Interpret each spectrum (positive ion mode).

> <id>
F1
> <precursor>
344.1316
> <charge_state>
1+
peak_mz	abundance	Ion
77.006	38
81.070	34
84.081	48	C5H10N+
95.086	32
105.037	529	C4H9OS+
139.003	44
178.078	498	C14H10+•
179.086	999	C14H11+
180.089	108
227.097	44
Ion formula C19H22NO3S+; adduct and structure open. Class: Fluorenes. Retention 439 s. Collision energy 55.

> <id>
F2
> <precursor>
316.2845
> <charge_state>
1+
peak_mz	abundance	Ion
57.071	327	C4H9+
60.045	748	C2H6NO+
70.066	451	C4H8N+
71.086	197	C5H11+
73.029	417	C3H5O2+
87.045	999	C4H7O2+
88.076	497	C4H10NO+
102.092	311	C5H12NO+
179.086	196
256.264	268	C16H34NO+
Ion formula C18H38NO3+; adduct and structure open. Retention 441 s. Collision energy 55.

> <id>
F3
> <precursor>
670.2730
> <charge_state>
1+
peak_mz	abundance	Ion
70.066	60	C4H8N+
72.082	100	C4H10N+
84.081	65	C5H10N+
112.112	46	C7H14N+
127.087	93	C6H11N2O+
155.118	163
156.102	56
178.078	550
179.086	999
180.089	114
Best formula C32H38F2N7O5P as [M+H]+; not identified further. Retention 445 s. Collision energy 55.

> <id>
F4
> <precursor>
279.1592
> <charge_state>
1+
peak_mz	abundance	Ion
67.055	174	C5H7+
81.071	79	C6H9+
84.960	149
95.086	102	C7H11+
121.029	101	C7H5O2+
149.024	999	C8H5O3+
178.078	618	C14H10+•
179.086	562	C14H11+
205.076	121
251.082	165
Ion formula C16H23O4+; adduct and structure open. Class: Benzene and substituted derivatives. Retention 446 s. Collision energy 55.
Candidates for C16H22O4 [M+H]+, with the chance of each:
  Dibutyl phthalate, CCCCOC(=O)c1ccccc1C(=O)OCCCC 0.19
  Diisobutyl phthalate, CC(C)COC(=O)c1ccccc1C(=O)OCC(C)C 0.06
  something else 0.75

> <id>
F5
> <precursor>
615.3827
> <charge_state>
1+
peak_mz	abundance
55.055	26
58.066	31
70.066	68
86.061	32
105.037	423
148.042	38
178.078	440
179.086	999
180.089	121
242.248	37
Not annotated. Retention 446 s. Collision energy 55.

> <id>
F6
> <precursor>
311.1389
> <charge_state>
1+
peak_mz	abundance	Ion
72.045	139	C3H6NO+
81.071	21
89.072	53	C3H9N2O+
178.078	539	C14H10+•
179.086	999	C14H11+
180.089	80
C18H19N2O3+; most likely C18H18N2O3 as [M+H]+. No structure assigned. Class: Fluorenes. Retention 449 s. Collision energy 55.
Candidates, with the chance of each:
  9H-fluoren-9-ylmethyl N-(3-amino-3-oxopropyl)carbamate, NC(=O)CCNC(=O)OCC1c2ccccc2-c2ccccc21 as [M+H]+ (in silico) 0.14
  9H-fluoren-9-ylmethyl 3-oxoazetidine-1-carboxylate, O=C1CN(C(=O)OCC2c3ccccc3-c3ccccc32)C1 as [M+NH4]+ 0.05
  something else 0.81

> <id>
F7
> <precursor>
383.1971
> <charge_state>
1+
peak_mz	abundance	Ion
60.906	35
67.055	37
74.091	35
84.081	293	C5H10N+
102.092	72	C5H12NO+
126.091	115	C7H12NO+
127.087	40	C6H11N2O+
178.078	572	C14H10+•
179.086	999	C14H11+
180.089	97
C22H27N2O4+; most likely C22H26N2O4 as [M+H]+. No structure assigned. Class: Fluorenes. Retention 452 s. Collision energy 55.

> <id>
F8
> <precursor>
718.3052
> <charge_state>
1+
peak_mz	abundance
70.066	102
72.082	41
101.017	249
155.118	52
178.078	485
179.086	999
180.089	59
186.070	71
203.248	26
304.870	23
Unassigned. Retention 453 s. Collision energy 55.

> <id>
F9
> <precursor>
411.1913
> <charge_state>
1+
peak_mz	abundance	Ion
84.081	485	C5H10N+
97.008	38
108.024	36
118.008	74
126.092	127	C7H12NO+
127.087	29
136.019	92
178.078	542	C14H10+•
179.086	999	C14H11+
180.089	79
C23H27N2O5+; most likely C23H26N2O5 as [M+H]+. No structure assigned. Class: Fluorenes. Retention 457 s. Collision energy 55.
Candidates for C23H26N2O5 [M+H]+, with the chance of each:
  CC(=O)NCCCCC(NC(=O)OCC1c2ccccc2-c2ccccc21)C(=O)O 0.26
  CC(=O)NC(CCCCNC(=O)OCC1c2ccccc2-c2ccccc21)C(=O)O (in silico) 0.09
  something else 0.65

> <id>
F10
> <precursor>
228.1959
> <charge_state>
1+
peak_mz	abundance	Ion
55.055	375	C4H7+
57.071	122	C4H9+
67.055	622	C5H7+
69.071	244	C5H9+
81.071	612	C6H9+
83.086	265	C6H11+
95.086	999	C7H11+
109.102	400	C8H13+
179.086	139
204.075	195
Ion formula C13H26NO2+; adduct and structure open. Retention 457 s. Collision energy 55.

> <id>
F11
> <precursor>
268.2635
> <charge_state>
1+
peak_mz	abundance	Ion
55.055	432	C4H7+
57.071	549	C4H9+
69.071	400	C5H9+
81.071	355	C6H9+
86.061	999	C4H8NO+
95.086	406	C7H11+
178.078	499
179.086	585
240.269	717	C16H34N+
268.264	500	C17H34NO+ precursor
Ion formula C17H34NO+; adduct and structure open. Retention 458 s. Collision energy 55.

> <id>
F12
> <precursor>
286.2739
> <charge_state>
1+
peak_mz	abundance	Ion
55.055	393	C4H7+
56.050	935	C3H6N+
57.071	642	C4H9+
60.045	518	C2H6NO+
69.071	369	C5H9+
86.061	346	C4H8NO+
95.086	372	C7H11+
240.269	632	C16H34N+
256.264	999	C16H34NO+
268.264	329	C17H34NO+
Ion formula C17H36NO2+; adduct and structure open. Class: Organooxygen compounds. Retention 459 s. Collision energy 55.

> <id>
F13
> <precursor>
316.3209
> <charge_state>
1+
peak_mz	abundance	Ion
57.071	479	C4H9+
70.066	585
71.086	225	C5H11+
85.102	116	C6H13+
88.076	999
106.087	975
137.046	53
178.077	43
180.089	60
316.321	304	C19H42NO2+ precursor
Ion formula C19H42NO2+; adduct and structure open. Retention 466 s. Collision energy 55.

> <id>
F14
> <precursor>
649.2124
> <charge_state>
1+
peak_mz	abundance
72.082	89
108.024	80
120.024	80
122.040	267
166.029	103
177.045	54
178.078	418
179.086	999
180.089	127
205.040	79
No annotation. Retention 467 s. Collision energy 55.

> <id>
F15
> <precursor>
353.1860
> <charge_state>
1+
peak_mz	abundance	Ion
72.082	117	C4H10N+
98.061	127	C5H8NO+
114.092	153	C6H12NO+
115.087	124	C5H11N2O+
166.073	24
178.078	469	C14H10+•
179.086	999	C14H11+
180.089	83
C21H25N2O3+; most likely C21H24N2O3 as [M+H]+. No structure assigned. Class: Fluorenes. Retention 468 s. Collision energy 55.
Candidates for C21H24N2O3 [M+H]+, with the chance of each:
  CC(=O)NCCCCNC(=O)OCC1c2ccccc2-c2ccccc21 (in silico) 0.22
  something else 0.78

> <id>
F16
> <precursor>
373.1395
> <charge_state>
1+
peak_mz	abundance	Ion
55.055	24
81.071	41	C6H9+
95.086	30
133.102	25
145.049	34
178.078	532	C14H10+•
179.086	999	C14H11+
180.089	113
203.923	105
304.874	70
C19H21N2O6+; most likely C19H17NO6 as [M+NH4]+. No structure assigned. Class: Fluorenes. Retention 469 s. Collision energy 55.
Candidates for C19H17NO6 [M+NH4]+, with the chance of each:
  O=C(O)CCC(=O)NOC(=O)OCC1c2ccccc2-c2ccccc21 0.17
  O=C(O)CCC(=O)ONC(=O)OCC1c2ccccc2-c2ccccc21 (in silico) 0.06
  O=C(O)CCC(=O)NOC(=O)OCc1cccc2c1Cc1ccccc1-2 0.03
  something else 0.74

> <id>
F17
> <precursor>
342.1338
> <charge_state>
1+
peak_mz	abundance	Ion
74.061	60	C3H8NO+
81.071	65	C6H9+
120.056	102
178.078	588	C14H10+•
179.086	999	C14H11+
180.090	188
181.092	69
208.228	38
215.026	53
240.233	52
Ion formula C19H20NO5+; adduct and structure open. Class: Fluorenes. Retention 469 s. Collision energy 55.

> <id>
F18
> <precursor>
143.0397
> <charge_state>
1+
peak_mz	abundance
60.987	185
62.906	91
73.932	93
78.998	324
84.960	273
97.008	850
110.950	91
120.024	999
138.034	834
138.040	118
Not annotated. Retention 469 s. Collision energy 55.

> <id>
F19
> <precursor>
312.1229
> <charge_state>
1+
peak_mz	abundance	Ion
60.045	67	C2H6NO+
67.055	30
72.045	31
81.071	33
165.070	80	C13H9+
167.086	23
177.070	27
178.078	458	C14H10+•
179.086	999	C14H11+
180.089	69
Ion formula C18H18NO4+; adduct and structure open. Retention 471 s. Collision energy 55.

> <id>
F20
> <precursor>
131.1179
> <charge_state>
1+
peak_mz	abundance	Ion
60.045	67	C2H6NO+
72.045	89	C3H6NO+
72.081	999	C4H10N+
78.998	38
86.061	51	C4H8NO+
88.113	136	C5H14N+
97.008	212
114.092	591	C6H12NO+
120.024	44
122.020	54
C6H15N2O+; most likely C6H14N2O as [M+H]+. No structure assigned. Class: Carboximidic acids and derivatives. Retention 472 s. Collision energy 55.
Candidates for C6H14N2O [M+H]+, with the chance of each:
  N-acetylputrescine, CC(=O)NCCCCN 0.22
  something else 0.78

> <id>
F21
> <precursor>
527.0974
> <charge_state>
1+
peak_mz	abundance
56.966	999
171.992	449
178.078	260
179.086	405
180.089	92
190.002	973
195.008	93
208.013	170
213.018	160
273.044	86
Not annotated. Retention 472 s. Collision energy 55.

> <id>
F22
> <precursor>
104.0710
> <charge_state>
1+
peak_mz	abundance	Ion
62.930	323
68.050	30	C4H6N+
69.034	416	C4H5O+
86.061	227	C4H8NO+
87.045	999	C4H7O2+
88.048	26
97.008	93
104.071	35	C4H10NO2+ precursor
[M+H]+, C4H9NO2, OC(=O)CCCN, gamma-Aminobutyric acid [level 2] The isomer 3-aminoisobutanoic acid (CC(CN)C(=O)O) fits about as well. Compound class: Organic acids and derivatives > Carboxylic acids and derivatives. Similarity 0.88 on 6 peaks. Retention 484 s. Collision energy 55.

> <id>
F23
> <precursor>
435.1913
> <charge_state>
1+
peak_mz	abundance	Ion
70.066	411	C4H8N+
110.072	26
114.055	73	C5H8NO2+
116.071	62	C5H10NO2+
178.078	471	C14H10+•
179.086	999	C14H11+
180.089	139
Ion formula C25H27N2O5+; adduct and structure open. Class: Fluorenes. Retention 485 s. Collision energy 55.

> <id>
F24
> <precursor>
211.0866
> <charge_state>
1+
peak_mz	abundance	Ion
157.990	42
167.061	35	C11H7N2+
169.076	581	C11H9N2+
170.079	32
178.078	83
179.086	107
185.071	100	C11H9N2O+
193.076	679	C13H9N2+
194.080	35
211.087	999	C13H11N2O+ precursor
1-acetyl beta carboline, CC(=O)c1nccc2c1[nH]c1ccccc12; C13H10N2O, [M+H]+. No standard was run. Class: Harmala alkaloids. Retention 486 s. Collision energy 55.
Candidates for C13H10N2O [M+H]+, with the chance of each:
  1-acetyl beta carboline, CC(=O)c1nccc2c1[nH]c1ccccc12 0.90
  something else 0.10

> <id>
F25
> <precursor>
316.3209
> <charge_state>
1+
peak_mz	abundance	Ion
57.071	397	C4H9+
70.066	681
71.086	156	C5H11+
88.076	999
102.092	214
106.087	644
178.078	148
179.086	117
298.311	316
316.321	884	C19H42NO2+ precursor
Ion formula C19H42NO2+; adduct and structure open. Retention 487 s. Collision energy 55.

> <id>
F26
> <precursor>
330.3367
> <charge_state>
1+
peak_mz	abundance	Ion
57.071	435	C4H9+
60.045	240
70.066	728
88.076	860
102.092	259
106.087	478
178.078	316
179.086	363
312.326	349
330.337	999	C20H44NO2+ precursor
Ion formula C20H44NO2+; adduct and structure open. Retention 488 s. Collision energy 55.

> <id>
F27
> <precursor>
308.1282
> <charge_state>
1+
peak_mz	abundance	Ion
56.050	28
69.034	28
81.071	29
84.082	31
86.061	353	C4H8NO+
154.908	51
178.078	801	C14H10+•
179.086	999	C14H11+
180.089	63
304.874	61
Ion formula C19H18NO3+; adduct and structure open. Class: Fluorenes. Retention 488 s. Collision energy 55.
Candidates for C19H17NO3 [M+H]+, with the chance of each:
  9H-fluoren-9-ylmethyl 2-oxopyrrolidine-1-carboxylate, O=C1CCCN1C(=O)OCC1c2ccccc2-c2ccccc21 0.12
  something else 0.88

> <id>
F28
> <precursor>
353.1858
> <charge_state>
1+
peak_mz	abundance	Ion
72.045	25
72.082	148	C4H10N+
98.060	139	C5H8NO+
114.092	251	C6H12NO+
115.087	184	C5H11N2O+
178.078	465	C14H10+•
179.086	999	C14H11+
180.089	61
207.074	32
304.871	27
C21H25N2O3+; most likely C21H24N2O3 as [M+H]+. No structure assigned. Class: Fluorenes. Retention 489 s. Collision energy 55.
Candidates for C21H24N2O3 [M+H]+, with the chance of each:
  CC(=O)NCCCCNC(=O)OCC1c2ccccc2-c2ccccc21 (in silico) 0.22
  something else 0.78

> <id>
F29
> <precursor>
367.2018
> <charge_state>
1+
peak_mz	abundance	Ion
69.071	72	C5H9+
86.097	247	C5H12N+
112.076	91	C6H10NO+
128.107	60	C7H14NO+
129.102	191	C6H13N2O+
164.050	40
178.078	469	C14H10+•
179.086	999	C14H11+
180.089	68
304.868	42
C22H27N2O3+; most likely C22H26N2O3 as [M+H]+. No structure assigned. Class: Fluorenes. Retention 490 s. Collision energy 55.
Candidates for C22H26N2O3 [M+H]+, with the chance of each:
  CC(=O)NCCCCCNC(=O)OCC1c2ccccc2-c2ccccc21 (in silico) 0.22
  something else 0.78

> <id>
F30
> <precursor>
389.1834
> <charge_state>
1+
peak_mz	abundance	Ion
97.043	23
167.116	82	C7H16N2NaO+
178.078	461	C14H10+•
179.086	999	C14H11+
180.089	282
304.875	137
376.217	34
389.184	43	C22H26N2NaO3+ precursor
C22H26N2NaO3+; most likely C22H26N2O3 as [M+Na]+. No structure assigned. Class: Fluorenes. Another ion of the same compound would help confirm this. Retention 491 s. Collision energy 55.

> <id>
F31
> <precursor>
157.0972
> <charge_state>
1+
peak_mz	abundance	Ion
55.055	360	C4H7+
60.045	49	C2H6NO+
70.066	37
72.082	346	C4H10N+
78.998	32
97.008	71
98.061	999	C5H8NO+
102.092	37
115.087	237	C5H11N2O+
125.003	32
Ion formula C7H13N2O2+; adduct and structure open. Retention 491 s. Collision energy 55.

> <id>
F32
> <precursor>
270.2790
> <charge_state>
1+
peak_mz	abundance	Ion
55.055	390	C4H7+
56.050	999	C3H6N+
57.071	245	C4H9+
67.055	348	C5H7+
69.071	402	C5H9+
70.066	492	C4H8N+
81.071	494	C6H9+
95.086	440	C7H11+
252.269	353	C17H34N+
270.279	226	C17H36NO+ precursor
Ion formula C17H36NO+; adduct and structure open. Retention 498 s. Collision energy 55.
Candidates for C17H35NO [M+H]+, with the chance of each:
  1-deoxymethyl-3-dehydrosphinganine, CCCCCCCCCCCCCCCC(=O)CN 0.12
  something else 0.88

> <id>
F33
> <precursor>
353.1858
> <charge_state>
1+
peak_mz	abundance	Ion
72.082	130	C4H10N+
98.061	121	C5H8NO+
114.092	219	C6H12NO+
115.087	132	C5H11N2O+
178.078	420	C14H10+•
179.086	999	C14H11+
180.089	58
203.072	32
203.084	44
304.874	48
C21H25N2O3+; most likely C21H24N2O3 as [M+H]+. No structure assigned. Class: Fluorenes. Retention 499 s. Collision energy 55.
Candidates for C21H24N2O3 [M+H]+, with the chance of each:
  CC(=O)NCCCCNC(=O)OCC1c2ccccc2-c2ccccc21 (in silico) 0.22
  something else 0.78

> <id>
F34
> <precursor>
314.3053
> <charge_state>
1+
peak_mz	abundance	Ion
55.055	399	C4H7+
56.050	999	C3H6N+
57.071	701	C4H9+
60.045	589	C2H6NO+
69.071	403	C5H9+
81.071	381	C6H9+
95.086	446	C7H11+
268.300	558
284.295	882
296.295	329
Ion formula C19H40NO2+; adduct and structure open. Retention 500 s. Collision energy 55.

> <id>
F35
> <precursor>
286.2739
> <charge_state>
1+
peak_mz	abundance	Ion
55.055	301	C4H7+
56.050	555	C3H6N+
57.071	999	C4H9+
60.045	337	C2H6NO+
62.061	222	C2H8NO+
69.071	263	C5H9+
71.086	423	C5H11+
95.086	262	C7H11+
240.269	278	C16H34N+
256.264	524
Ion formula C17H36NO2+; adduct and structure open. Class: Organooxygen compounds. Retention 501 s. Collision energy 55.

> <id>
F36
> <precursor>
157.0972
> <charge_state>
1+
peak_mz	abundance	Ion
55.055	326	C4H7+
72.082	377	C4H10N+
72.938	72
78.998	133
97.008	393
98.061	999	C5H8NO+
106.992	158
115.087	256	C5H11N2O+
125.003	224
134.039	61
Ion formula C7H13N2O2+; adduct and structure open. Retention 502 s. Collision energy 55.

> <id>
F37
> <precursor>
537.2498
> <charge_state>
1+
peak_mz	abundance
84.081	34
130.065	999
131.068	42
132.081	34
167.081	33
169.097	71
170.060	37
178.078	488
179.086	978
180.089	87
Unknown. Retention 505 s. Collision energy 55.

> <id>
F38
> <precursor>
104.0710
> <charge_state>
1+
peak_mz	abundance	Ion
62.930	80
68.050	27	C4H6N+
69.034	462	C4H5O+
86.061	227	C4H8NO+
87.045	999	C4H7O2+
88.048	29
104.071	34	C4H10NO2+ precursor
Putatively gamma-Aminobutyric acid (C4H9NO2, [M+H]+): NCCCC(=O)O The spectrum does not separate it from 3-aminoisobutanoic acid (CC(CN)C(=O)O). (Carboxylic acids and derivatives). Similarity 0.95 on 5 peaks. Retention 505 s. Collision energy 55.

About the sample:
Organism: Bacteroides fragilis
MS platform: Thermo Q-Exactive HF
This injection: strain: ATCC 25285; time: 24 h; treatment: 13C-labelled inulin tracer; method: Fmoc-derivatization-LC-HRMS; material: microbial cells; sample source: Bacteroides fragilis cells
Title: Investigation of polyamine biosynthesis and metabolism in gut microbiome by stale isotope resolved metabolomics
